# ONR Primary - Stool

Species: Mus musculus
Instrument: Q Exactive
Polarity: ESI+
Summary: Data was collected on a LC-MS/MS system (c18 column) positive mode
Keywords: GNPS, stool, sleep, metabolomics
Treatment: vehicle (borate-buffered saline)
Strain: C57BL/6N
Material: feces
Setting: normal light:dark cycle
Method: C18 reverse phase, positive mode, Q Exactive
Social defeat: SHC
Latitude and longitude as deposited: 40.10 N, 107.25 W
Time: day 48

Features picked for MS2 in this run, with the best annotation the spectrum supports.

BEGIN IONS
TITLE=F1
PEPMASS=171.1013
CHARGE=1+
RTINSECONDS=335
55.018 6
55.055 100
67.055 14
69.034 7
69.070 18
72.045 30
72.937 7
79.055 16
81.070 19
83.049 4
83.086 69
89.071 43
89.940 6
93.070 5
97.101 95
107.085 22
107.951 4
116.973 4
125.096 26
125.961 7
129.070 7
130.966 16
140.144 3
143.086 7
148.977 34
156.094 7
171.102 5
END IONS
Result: Composition C9H15O3+; not identified further. Class: Lactones.
Peak assignments: 55.018 = C3H3O+ | 55.055 = C4H7+ | 67.055 = C5H7+ | 69.034 = C4H5O+ | 69.070 = C5H9+ | 79.055 = C6H7+ (loss of C3H8O3) | 81.070 = C6H9+ (loss of C3H6O3) | 83.049 = C5H7O+ (loss of C4H8O2) | 83.086 = C6H11+ (loss of C3H4O3) | 93.070 = C7H9+ (loss of C2H6O3) | 97.101 = C7H13+ (loss of C2H2O3) | 107.085 = C8H11+ (loss of CH2O2 + H2O) | 125.096 = C8H13O+ (loss of CH2O2) | 171.102 = C9H15O3+ precursor

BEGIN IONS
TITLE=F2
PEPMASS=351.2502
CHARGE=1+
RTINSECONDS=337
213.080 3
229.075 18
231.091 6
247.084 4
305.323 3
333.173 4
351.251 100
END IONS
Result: No confident match or formula.

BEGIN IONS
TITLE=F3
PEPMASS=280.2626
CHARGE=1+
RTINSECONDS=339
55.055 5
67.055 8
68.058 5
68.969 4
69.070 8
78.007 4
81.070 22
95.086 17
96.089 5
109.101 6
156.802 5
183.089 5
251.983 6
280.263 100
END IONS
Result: Composition C18H34NO+; not identified further.
Peak assignments: 55.055 = C4H7+ | 67.055 = C5H7+ | 69.070 = C5H9+ | 81.070 = C6H9+ | 95.086 = C7H11+ | 109.101 = C8H13+ | 280.263 = C18H34NO+ precursor

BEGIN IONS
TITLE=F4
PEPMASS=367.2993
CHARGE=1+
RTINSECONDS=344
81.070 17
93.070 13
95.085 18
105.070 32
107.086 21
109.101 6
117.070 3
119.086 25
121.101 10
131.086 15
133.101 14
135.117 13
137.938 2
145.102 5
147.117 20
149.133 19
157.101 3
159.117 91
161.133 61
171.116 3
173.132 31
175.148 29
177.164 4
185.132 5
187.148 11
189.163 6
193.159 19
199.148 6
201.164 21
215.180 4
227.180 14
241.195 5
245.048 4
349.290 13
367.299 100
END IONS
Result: Composition C26H39O+; not identified further.
Peak assignments: 81.070 = C6H9+ | 93.070 = C7H9+ | 95.085 = C7H11+ | 105.070 = C8H9+ | 107.086 = C8H11+ | 109.101 = C8H13+ | 119.086 = C9H11+ | 121.101 = C9H13+ | 131.086 = C10H11+ | 133.101 = C10H13+ | 135.117 = C10H15+ | 145.102 = C11H13+ | 147.117 = C11H15+ | 149.133 = C11H17+ | 159.117 = C12H15+ | 161.133 = C12H17+ | 173.132 = C13H17+ | 175.148 = C13H19+ | 177.164 = C13H21+ | 185.132 = C14H17+ | 187.148 = C14H19+ | 189.163 = C14H21+ | 193.159 = C13H21O+ | 199.148 = C15H19+ | 201.164 = C15H21+ | 215.180 = C16H23+ | 227.180 = C17H23+ | 241.195 = C18H25+ | 349.290 = C26H37+ (loss of H2O) | 367.299 = C26H39O+ precursor

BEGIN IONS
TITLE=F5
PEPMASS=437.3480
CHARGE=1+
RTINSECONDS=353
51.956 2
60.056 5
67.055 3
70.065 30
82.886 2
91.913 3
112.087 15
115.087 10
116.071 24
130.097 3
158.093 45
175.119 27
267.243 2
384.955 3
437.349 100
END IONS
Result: Likely formula C24H44N4O3 ([M+H]+, ion C24H45N4O3+). Class: Carboxylic acids and derivatives.
Peak assignments: 67.055 = C5H7+ | 70.065 = C4H8N+ | 112.087 = C5H10N3+ | 115.087 = C5H11N2O+ | 116.071 = C5H10NO2+ | 130.097 = C5H12N3O+ | 158.093 = C6H12N3O2+ | 175.119 = C6H15N4O2+ | 267.243 = C16H31N2O+ | 437.349 = C24H45N4O3+ precursor

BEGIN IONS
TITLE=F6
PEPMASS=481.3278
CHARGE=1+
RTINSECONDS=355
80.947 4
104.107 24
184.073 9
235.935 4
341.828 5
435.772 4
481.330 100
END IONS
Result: Not annotated.

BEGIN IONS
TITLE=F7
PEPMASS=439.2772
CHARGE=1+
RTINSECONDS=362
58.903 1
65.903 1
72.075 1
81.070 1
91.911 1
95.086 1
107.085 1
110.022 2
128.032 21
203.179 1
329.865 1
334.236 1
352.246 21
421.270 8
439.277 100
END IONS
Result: Likely formula C21H40N2O6 ([M+Na]+, ion C21H40N2NaO6+). Class: Carboxylic acids and derivatives.
Peak assignments: 81.070 = C6H9+ | 95.086 = C7H11+ | 107.085 = C8H11+ | 110.022 = C3H5NNaO2+ | 128.032 = C3H7NNaO3+ | 203.179 = C15H23+ | 334.236 = C18H33NNaO3+ | 352.246 = C18H35NNaO4+ (loss of C3H5NO2) | 439.277 = C21H40N2NaO6+ precursor
Chance of each structure for C21H40N2O6 [M+Na]+: 0.07 CCCCCCCCCCCCCC(O)CC(=O)NCC(=O)NC(CO)C(=O)O (in silico) | 0.05 CC(C)CCCCCCCCCCC(O)CC(=O)NCC(=O)NC(CO)C(=O)O (in silico) | 0.88 other

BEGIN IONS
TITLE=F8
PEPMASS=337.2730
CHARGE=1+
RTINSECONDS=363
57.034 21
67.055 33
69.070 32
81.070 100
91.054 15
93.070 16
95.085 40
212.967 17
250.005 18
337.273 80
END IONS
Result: Composition C21H37O3+; not identified further.
Peak assignments: 57.034 = C3H5O+ | 67.055 = C5H7+ | 69.070 = C5H9+ | 81.070 = C6H9+ | 91.054 = C7H7+ | 93.070 = C7H9+ | 95.085 = C7H11+ | 337.273 = C21H37O3+ precursor

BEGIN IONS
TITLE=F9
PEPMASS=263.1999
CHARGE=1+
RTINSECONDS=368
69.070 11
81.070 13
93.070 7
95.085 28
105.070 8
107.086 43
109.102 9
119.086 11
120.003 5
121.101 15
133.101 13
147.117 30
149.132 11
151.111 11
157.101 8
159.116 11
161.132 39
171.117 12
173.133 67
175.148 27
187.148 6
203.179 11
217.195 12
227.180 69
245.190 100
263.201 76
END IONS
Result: Composition C17H27O2+; not identified further.
Peak assignments: 69.070 = C5H9+ | 81.070 = C6H9+ | 93.070 = C7H9+ | 95.085 = C7H11+ | 105.070 = C8H9+ | 107.086 = C8H11+ | 109.102 = C8H13+ | 119.086 = C9H11+ | 121.101 = C9H13+ | 133.101 = C10H13+ | 147.117 = C11H15+ | 149.132 = C11H17+ | 151.111 = C10H15O+ | 159.116 = C12H15+ | 161.132 = C12H17+ | 173.133 = C13H17+ (loss of C4H10O2) | 175.148 = C13H19+ (loss of C4H8O2) | 187.148 = C14H19+ (loss of C3H8O2) | 203.179 = C15H23+ (loss of C2H4O2) | 217.195 = C16H25+ (loss of CH2O2) | 227.180 = C17H23+ (loss of 2 H2O) | 245.190 = C17H25O+ (loss of H2O) | 263.201 = C17H27O2+ precursor

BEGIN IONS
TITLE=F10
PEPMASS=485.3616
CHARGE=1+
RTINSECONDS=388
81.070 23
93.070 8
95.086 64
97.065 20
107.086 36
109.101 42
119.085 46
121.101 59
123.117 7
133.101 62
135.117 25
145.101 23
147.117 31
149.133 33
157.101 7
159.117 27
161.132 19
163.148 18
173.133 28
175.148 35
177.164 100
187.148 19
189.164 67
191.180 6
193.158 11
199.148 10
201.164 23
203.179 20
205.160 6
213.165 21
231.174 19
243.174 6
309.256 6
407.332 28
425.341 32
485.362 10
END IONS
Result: Composition C31H49O4+; not identified further. Class: Prenol lipids.
Peak assignments: 81.070 = C6H9+ | 93.070 = C7H9+ | 95.086 = C7H11+ | 97.065 = C6H9O+ | 107.086 = C8H11+ | 109.101 = C8H13+ | 119.085 = C9H11+ | 121.101 = C9H13+ | 123.117 = C9H15+ | 133.101 = C10H13+ | 135.117 = C10H15+ | 145.101 = C11H13+ | 147.117 = C11H15+ | 149.133 = C11H17+ | 157.101 = C12H13+ | 159.117 = C12H15+ | 161.132 = C12H17+ | 163.148 = C12H19+ | 173.133 = C13H17+ | 175.148 = C13H19+ | 177.164 = C13H21+ | 187.148 = C14H19+ | 189.164 = C14H21+ | 191.180 = C14H23+ | 193.158 = C13H21O+ | 199.148 = C15H19+ | 201.164 = C15H21+ | 203.179 = C15H23+ | 205.160 = C14H21O+ | 213.165 = C16H21+ | 231.174 = C16H23O+ | 243.174 = C17H23O+ | 309.256 = C23H33+ | 407.332 = C29H43O+ (loss of C2H6O3) | 425.341 = C29H45O2+ (loss of C2H4O2) | 485.362 = C31H49O4+ precursor

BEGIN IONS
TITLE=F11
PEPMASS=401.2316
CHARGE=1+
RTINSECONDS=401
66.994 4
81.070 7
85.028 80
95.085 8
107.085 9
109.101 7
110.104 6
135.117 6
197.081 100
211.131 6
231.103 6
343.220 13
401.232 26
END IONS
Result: Composition C24H33O5+; not identified further.
Peak assignments: 81.070 = C6H9+ | 85.028 = C4H5O2+ | 95.085 = C7H11+ | 107.085 = C8H11+ | 109.101 = C8H13+ | 135.117 = C10H15+ | 197.081 = C10H13O4+ | 401.232 = C24H33O5+ precursor

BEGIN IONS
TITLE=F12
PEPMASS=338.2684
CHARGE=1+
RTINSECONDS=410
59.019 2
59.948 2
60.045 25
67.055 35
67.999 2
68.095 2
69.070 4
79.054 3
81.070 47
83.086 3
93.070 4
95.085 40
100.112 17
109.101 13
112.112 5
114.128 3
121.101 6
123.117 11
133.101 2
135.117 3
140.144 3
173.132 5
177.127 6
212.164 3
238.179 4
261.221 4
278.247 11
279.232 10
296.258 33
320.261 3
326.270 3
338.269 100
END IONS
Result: Composition C20H36NO3+; not identified further.
Peak assignments: 60.045 = C2H6NO+ | 67.055 = C5H7+ | 69.070 = C5H9+ | 79.054 = C6H7+ | 81.070 = C6H9+ | 83.086 = C6H11+ | 93.070 = C7H9+ | 95.085 = C7H11+ | 100.112 = C6H14N+ | 109.101 = C8H13+ | 112.112 = C7H14N+ | 114.128 = C7H16N+ | 121.101 = C9H13+ | 123.117 = C9H15+ | 133.101 = C10H13+ | 135.117 = C10H15+ | 140.144 = C9H18N+ | 173.132 = C13H17+ | 177.127 = C12H17O+ | 212.164 = C12H22NO2+ | 261.221 = C18H29O+ (loss of C2H7NO2) | 278.247 = C18H32NO+ (loss of C2H4O2) | 279.232 = C18H31O2+ (loss of C2H5NO) | 296.258 = C18H34NO2+ (loss of C2H2O) | 338.269 = C20H36NO3+ precursor

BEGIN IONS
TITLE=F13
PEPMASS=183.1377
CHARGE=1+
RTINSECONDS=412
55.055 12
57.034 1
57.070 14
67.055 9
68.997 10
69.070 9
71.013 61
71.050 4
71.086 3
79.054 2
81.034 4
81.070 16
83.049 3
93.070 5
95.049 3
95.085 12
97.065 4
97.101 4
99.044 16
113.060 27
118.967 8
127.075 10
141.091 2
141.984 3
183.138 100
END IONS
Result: Composition C11H19O2+; not identified further.
Peak assignments: 55.055 = C4H7+ | 57.070 = C4H9+ | 67.055 = C5H7+ | 68.997 = C3HO2+ | 69.070 = C5H9+ | 71.013 = C3H3O2+ | 71.050 = C4H7O+ | 71.086 = C5H11+ | 81.034 = C5H5O+ | 81.070 = C6H9+ | 83.049 = C5H7O+ | 93.070 = C7H9+ (loss of C4H10O2) | 95.049 = C6H7O+ (loss of C5H12O) | 95.085 = C7H11+ (loss of C4H8O2) | 97.065 = C6H9O+ (loss of C5H10O) | 97.101 = C7H13+ (loss of C4H6O2) | 99.044 = C5H7O2+ (loss of C6H12) | 113.060 = C6H9O2+ (loss of C5H10) | 127.075 = C7H11O2+ (loss of C4H8) | 183.138 = C11H19O2+ precursor

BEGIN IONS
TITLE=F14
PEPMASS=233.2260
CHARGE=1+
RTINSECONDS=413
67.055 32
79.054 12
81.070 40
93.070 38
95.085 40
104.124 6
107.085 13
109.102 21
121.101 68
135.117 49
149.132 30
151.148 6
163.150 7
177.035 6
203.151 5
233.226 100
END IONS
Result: Composition C17H29+; not identified further.
Peak assignments: 67.055 = C5H7+ | 79.054 = C6H7+ | 81.070 = C6H9+ | 93.070 = C7H9+ | 95.085 = C7H11+ | 107.085 = C8H11+ | 109.102 = C8H13+ | 121.101 = C9H13+ | 135.117 = C10H15+ (loss of C7H14) | 149.132 = C11H17+ (loss of C6H12) | 151.148 = C11H19+ (loss of C6H10) | 233.226 = C17H29+ precursor

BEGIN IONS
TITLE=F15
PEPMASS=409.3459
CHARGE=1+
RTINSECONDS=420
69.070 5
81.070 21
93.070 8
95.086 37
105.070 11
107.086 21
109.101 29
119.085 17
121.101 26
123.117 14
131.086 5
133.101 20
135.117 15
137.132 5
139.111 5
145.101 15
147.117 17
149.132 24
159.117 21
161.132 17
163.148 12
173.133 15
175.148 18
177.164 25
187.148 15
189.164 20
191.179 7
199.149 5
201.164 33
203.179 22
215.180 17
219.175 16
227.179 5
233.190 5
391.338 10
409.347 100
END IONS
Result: Level 3: related to the [M+H-H2O]+ ion of 3-Hydroxy-11-ursen-28,13-olide, CC1CCC23CCC4(C)C5(C)CCC6C(C)(C)C(O)CCC6(C)C5C=CC4(OC2=O)C3C1C, with -CO (-27.9949 Da). Ion formula C29H45O+. The scaffold is a hypothesis.
Peak assignments: 81.070 = C6H9+ | 93.070 = C7H9+ | 95.086 = C7H11+ | 105.070 = C8H9+ | 107.086 = C8H11+ | 109.101 = C8H13+ | 119.085 = C9H11+ | 121.101 = C9H13+ | 123.117 = C9H15+ | 131.086 = C10H11+ | 133.101 = C10H13+ | 135.117 = C10H15+ | 137.132 = C10H17+ | 145.101 = C11H13+ | 147.117 = C11H15+ | 149.132 = C11H17+ | 159.117 = C12H15+ | 161.132 = C12H17+ | 163.148 = C12H19+ | 173.133 = C13H17+ | 175.148 = C13H19+ | 177.164 = C13H21+ | 187.148 = C14H19+ | 189.164 = C14H21+ | 191.179 = C14H23+ | 199.149 = C15H19+ | 201.164 = C15H21+ | 203.179 = C15H23+ | 215.180 = C16H23+ | 219.175 = C15H23O+ | 391.338 = C29H43+ (loss of H2O) | 409.347 = C29H45O+ precursor

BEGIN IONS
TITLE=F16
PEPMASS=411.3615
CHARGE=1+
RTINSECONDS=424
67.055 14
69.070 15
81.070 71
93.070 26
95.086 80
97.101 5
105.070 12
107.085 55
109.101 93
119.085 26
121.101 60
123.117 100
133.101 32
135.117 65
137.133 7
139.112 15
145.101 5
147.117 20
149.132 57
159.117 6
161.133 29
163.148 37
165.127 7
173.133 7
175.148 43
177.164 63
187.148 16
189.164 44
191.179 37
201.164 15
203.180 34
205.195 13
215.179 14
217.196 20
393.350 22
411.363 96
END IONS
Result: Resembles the [M+H-H2O]+ spectrum of Ursolic acid (CC1CCC2(C(=O)O)CCC3(C)C(=CCC4C5(C)CCC(O)C(C)(C)C5CCC43C)C2C1C, m/z 439.3571); the precursor differs by -CO. Ion formula C29H47O+. The formula is firmer than the structure.
Peak assignments: 67.055 = C5H7+ | 69.070 = C5H9+ | 81.070 = C6H9+ | 93.070 = C7H9+ | 95.086 = C7H11+ | 97.101 = C7H13+ | 105.070 = C8H9+ | 107.085 = C8H11+ | 109.101 = C8H13+ | 119.085 = C9H11+ | 121.101 = C9H13+ | 123.117 = C9H15+ | 133.101 = C10H13+ | 135.117 = C10H15+ | 137.133 = C10H17+ | 139.112 = C9H15O+ | 145.101 = C11H13+ | 147.117 = C11H15+ | 149.132 = C11H17+ | 159.117 = C12H15+ | 161.133 = C12H17+ | 163.148 = C12H19+ | 173.133 = C13H17+ | 175.148 = C13H19+ | 177.164 = C13H21+ | 187.148 = C14H19+ | 189.164 = C14H21+ | 191.179 = C14H23+ | 201.164 = C15H21+ | 203.180 = C15H23+ | 205.195 = C15H25+ | 215.179 = C16H23+ | 217.196 = C16H25+ | 393.350 = C29H45+ (loss of H2O) | 411.363 = C29H47O+ precursor

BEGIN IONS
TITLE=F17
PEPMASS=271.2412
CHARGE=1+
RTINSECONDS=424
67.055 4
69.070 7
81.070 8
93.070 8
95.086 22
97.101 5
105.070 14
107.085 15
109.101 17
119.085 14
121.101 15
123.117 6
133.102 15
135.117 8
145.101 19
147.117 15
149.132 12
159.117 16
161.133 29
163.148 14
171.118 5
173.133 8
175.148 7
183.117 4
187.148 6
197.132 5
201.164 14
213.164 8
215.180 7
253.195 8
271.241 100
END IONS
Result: Composition C20H31+; not identified further.
Peak assignments: 67.055 = C5H7+ | 69.070 = C5H9+ | 81.070 = C6H9+ | 93.070 = C7H9+ | 95.086 = C7H11+ | 97.101 = C7H13+ | 105.070 = C8H9+ | 107.085 = C8H11+ | 109.101 = C8H13+ | 119.085 = C9H11+ | 121.101 = C9H13+ | 123.117 = C9H15+ | 133.102 = C10H13+ | 135.117 = C10H15+ | 145.101 = C11H13+ | 147.117 = C11H15+ | 149.132 = C11H17+ | 159.117 = C12H15+ | 161.133 = C12H17+ | 163.148 = C12H19+ | 173.133 = C13H17+ (loss of C7H14) | 175.148 = C13H19+ (loss of C7H12) | 187.148 = C14H19+ (loss of C6H12) | 201.164 = C15H21+ (loss of C5H10) | 213.164 = C16H21+ (loss of C4H10) | 215.180 = C16H23+ (loss of C4H8) | 271.241 = C20H31+ precursor

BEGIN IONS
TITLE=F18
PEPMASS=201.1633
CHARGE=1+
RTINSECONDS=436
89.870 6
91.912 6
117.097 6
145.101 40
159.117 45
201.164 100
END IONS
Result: Composition C15H21+; not identified further.
Peak assignments: 145.101 = C11H13+ (loss of C4H8) | 159.117 = C12H15+ (loss of C3H6) | 201.164 = C15H21+ precursor
